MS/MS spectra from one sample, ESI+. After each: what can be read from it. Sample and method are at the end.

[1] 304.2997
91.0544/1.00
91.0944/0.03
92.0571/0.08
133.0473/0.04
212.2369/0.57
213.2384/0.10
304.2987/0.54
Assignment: [M]+ of C21H38N: Benzododecinium, CCCCCCCCCCCC[N+](C)(C)Cc1ccccc1, or an isomer much like it. Class: Benzene and substituted derivatives. (p = 0.92). Eluted at 18.0 min.
Possible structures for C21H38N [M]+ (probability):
- 0.92 Benzododecinium, CCCCCCCCCCCC[N+](C)(C)Cc1ccccc1
- 0.08 none of these
Peaks:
- 304.2987 C21H38N+ precursor
- 212.2369 C14H30N+ (C7H8 lost)
- 91.0544 C7H7+

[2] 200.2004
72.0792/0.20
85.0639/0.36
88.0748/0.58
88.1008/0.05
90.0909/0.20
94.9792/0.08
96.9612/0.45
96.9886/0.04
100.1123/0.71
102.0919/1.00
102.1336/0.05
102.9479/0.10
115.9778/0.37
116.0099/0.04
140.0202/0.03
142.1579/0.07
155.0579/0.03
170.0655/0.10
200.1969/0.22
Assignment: C12H26NO+; most likely C12H25NO as [M+H]+. No structure assigned. (p = 0.93). Eluted at 19.0 min.
Possible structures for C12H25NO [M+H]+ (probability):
- 0.31 Dodecanamide, CCCCCCCCCCCC(N)=O
- 0.04 N-decylacetamide, CCCCCCCCCCNC(C)=O
- 0.65 none of these
Peaks:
- 142.1579 C9H20N+ (C3H6O lost)
- 102.0919 C5H12NO+ (C7H14 lost)
- 100.1123 C6H14N+ (C6H12O lost)
- 90.0909 C4H12NO+ (C8H14 lost)
- 88.0748 C4H10NO+ (C8H16 lost)
- 85.0639 C5H9O+ (C7H17N lost)

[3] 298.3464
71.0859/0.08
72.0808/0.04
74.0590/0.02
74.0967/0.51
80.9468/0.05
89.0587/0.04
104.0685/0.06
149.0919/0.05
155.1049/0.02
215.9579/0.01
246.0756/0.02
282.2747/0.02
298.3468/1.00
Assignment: Ion formula C20H44N+; adduct and structure open. Class: Organonitrogen compounds. (p = 1.00). Eluted at 19.2 min.
Peaks:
- 298.3468 C20H44N+ precursor
- 74.0967 C4H12N+
- 72.0808 C4H10N+
- 71.0859 C5H11+

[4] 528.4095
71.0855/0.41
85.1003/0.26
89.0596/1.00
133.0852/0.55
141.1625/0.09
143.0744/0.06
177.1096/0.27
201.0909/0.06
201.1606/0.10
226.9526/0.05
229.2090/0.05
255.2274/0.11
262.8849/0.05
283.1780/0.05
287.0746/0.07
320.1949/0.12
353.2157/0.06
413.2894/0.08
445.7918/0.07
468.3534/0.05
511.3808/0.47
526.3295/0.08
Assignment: C26H58NO9+; most likely C26H54O9 as [M+NH4]+. No structure assigned. Class: Organooxygen compounds. (p = 0.94). Eluted at 19.7 min.
Possible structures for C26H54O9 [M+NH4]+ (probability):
- 0.53 CCCCCCCCCCOCCOCCOCCOCCOCCOCCOCCOCCO
- 0.47 none of these
Peaks:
- 511.3808 C26H55O9+ (NH3 lost)
- 468.3534 C23H50NO8+ (C3H8O lost)
- 201.0909 C13H13O2+
- 133.0852 C6H13O3+
- 89.0596 C4H9O2+
- 85.1003 C6H13+
- 71.0855 C5H11+

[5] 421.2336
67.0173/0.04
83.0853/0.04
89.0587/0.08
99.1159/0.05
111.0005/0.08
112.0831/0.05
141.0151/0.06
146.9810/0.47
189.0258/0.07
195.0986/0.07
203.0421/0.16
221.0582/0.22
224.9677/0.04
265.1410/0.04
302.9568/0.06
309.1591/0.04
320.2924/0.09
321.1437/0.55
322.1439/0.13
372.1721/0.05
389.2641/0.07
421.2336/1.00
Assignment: C18H39NaO7P+; most likely C18H39O7P as [M+Na]+. No structure assigned. Class: Organic phosphoric acids and derivatives. (p = 0.92). Eluted at 19.7 min.
Possible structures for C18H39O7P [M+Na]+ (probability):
- 0.16 Tri(butoxyethyl)phosphate, CCCCOCCOP(=O)(OCCOCCCC)OCCOCCCC
- 0.84 none of these
Peaks:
- 421.2336 C18H39NaO7P+ precursor
- 321.1437 C12H27NaO6P+ (C6H12O lost)
- 146.9810 C2H5NaO4P+
- 99.1159 C7H15+
- 89.0587 C4H9O2+
- 83.0853 C6H11+
- 67.0173 C4H3O+

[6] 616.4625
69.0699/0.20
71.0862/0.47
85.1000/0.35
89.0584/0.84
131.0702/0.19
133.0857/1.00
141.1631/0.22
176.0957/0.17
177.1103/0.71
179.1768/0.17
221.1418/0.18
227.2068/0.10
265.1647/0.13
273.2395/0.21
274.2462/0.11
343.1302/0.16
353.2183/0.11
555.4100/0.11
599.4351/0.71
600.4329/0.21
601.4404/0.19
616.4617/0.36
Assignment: Ion formula C30H66NO11+; adduct and structure open. Class: Organooxygen compounds. (p = 0.98). Eluted at 19.7 min.
Peaks:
- 616.4617 C30H66NO11+ precursor
- 600.4329 C29H62NO11+ (CH4 lost)
- 599.4351 C30H63O11+ (NH3 lost)
- 555.4100 C28H59O10+ (C2H7NO lost)
- 265.1647 C12H25O6+
- 221.1418 C13H19NO2+•
- 141.1631 C10H21+
- 133.0857 C6H13O3+
- 131.0702 C6H11O3+
- 71.0862 C5H11+
- 69.0699 C5H9+

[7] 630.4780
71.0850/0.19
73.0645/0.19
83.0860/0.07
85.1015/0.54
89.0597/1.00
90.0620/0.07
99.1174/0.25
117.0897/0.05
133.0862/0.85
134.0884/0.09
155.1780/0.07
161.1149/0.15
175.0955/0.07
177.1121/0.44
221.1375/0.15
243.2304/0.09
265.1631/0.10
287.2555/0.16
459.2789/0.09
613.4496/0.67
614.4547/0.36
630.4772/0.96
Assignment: Level 3: related to the [M+NH4]+ ion of Polidocanol, CCCCCCCCCCCCOCCOCCOCCOCCOCCOCCOCCOCCOCCO, with +CH2O (+30.0106 Da). Ion C31H68NO11+, neutral C31H64O11. The formula is firmer than the structure. Eluted at 20.1 min.
Peaks:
- 630.4772 C31H68NO11+ precursor
- 613.4496 C31H65O11+ (NH3 lost)
- 265.1631 C12H25O6+
- 243.2304 C15H31O2+
- 221.1375 C10H21O5+
- 177.1121 C8H17O4+
- 175.0955 C8H15O4+
- 133.0862 C6H13O3+
- 99.1174 C7H15+
- 89.0597 C4H9O2+
- 85.1015 C6H13+
- 83.0860 C6H11+
- 73.0645 C4H9O+
- 71.0850 C5H11+

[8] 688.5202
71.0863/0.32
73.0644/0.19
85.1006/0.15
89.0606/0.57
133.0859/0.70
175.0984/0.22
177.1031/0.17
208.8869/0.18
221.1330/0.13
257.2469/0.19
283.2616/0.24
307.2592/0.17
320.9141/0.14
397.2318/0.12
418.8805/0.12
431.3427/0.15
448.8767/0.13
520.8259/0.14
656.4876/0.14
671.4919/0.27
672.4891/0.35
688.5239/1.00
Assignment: Ion formula C34H74NO12+; adduct and structure open. Class: Organooxygen compounds. (p = 0.94). Eluted at 21.1 min.
Peaks:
- 688.5239 C34H74NO12+ precursor
- 672.4891 C33H70NO12+ (CH4 lost)
- 671.4919 C34H71O12+ (NH3 lost)
- 283.2616 C18H35O2+
- 257.2469 C16H33O2+
- 221.1330 C17H17+
- 175.0984 C11H13NO+•
- 133.0859 C6H13O3+
- 89.0606 C4H9O2+
- 85.1006 C6H13+
- 73.0644 C4H9O+
- 71.0863 C5H11+

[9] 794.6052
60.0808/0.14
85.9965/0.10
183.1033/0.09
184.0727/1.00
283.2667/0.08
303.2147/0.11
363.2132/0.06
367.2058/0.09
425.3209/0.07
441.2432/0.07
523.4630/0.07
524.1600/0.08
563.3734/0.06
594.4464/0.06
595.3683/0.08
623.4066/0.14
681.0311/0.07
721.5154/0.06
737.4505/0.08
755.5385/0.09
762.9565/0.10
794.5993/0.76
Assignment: ether phosphatidylcholine; PC O-38:5; C46H84NO7P; [M+H]+. Sum composition; the individual chains are not resolved. Eluted at 21.9 min.
Peaks:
- 794.5993 C46H85NO7P+ precursor
- 721.5154 C42H74O7P+ (C4H11N lost)
- 623.4066 C35H60O7P+ (C11H25N lost)
- 594.4464 C31H65NO7P+
- 425.3209 C32H41+
- 367.2058 C27H27O+
- 184.0727 C5H15NO4P+
- 60.0808 C3H10N+

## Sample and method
Source: Homo sapiens
Mass spectrometer: 6540 Q-TOF LC/MS
This injection: material: MAIT cells (CD161+ TCR Va7.2+), intracellular extract; time: 16 h; treatment: unstimulated control
Study: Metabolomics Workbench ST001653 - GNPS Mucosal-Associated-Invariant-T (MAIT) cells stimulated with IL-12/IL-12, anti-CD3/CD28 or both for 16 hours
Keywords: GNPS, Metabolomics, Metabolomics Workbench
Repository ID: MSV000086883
